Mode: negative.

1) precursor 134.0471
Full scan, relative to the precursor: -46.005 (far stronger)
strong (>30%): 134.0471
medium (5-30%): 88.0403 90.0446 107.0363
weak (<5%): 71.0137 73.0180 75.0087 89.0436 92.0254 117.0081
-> Composition C5H4N5-; not identified further. (p = 1.00). RT = 9.3 min Energy setting: 40.
Peak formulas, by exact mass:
m/z 134.0471 precursor
m/z 107.0363 C4H3N4- (loss of HCN)
m/z 92.0254 C4H2N3- (loss of CH2N2)

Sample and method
Instrument: Thermo Q Exactive HF-X Orbitrap
Sample: method: data-dependent MS/MS, negative mode; run type: pooled QC; chromatography: HILIC; SeQuant ZIC- pHILIC (150 x 2.1mm,5um); material: Brain
Dataset: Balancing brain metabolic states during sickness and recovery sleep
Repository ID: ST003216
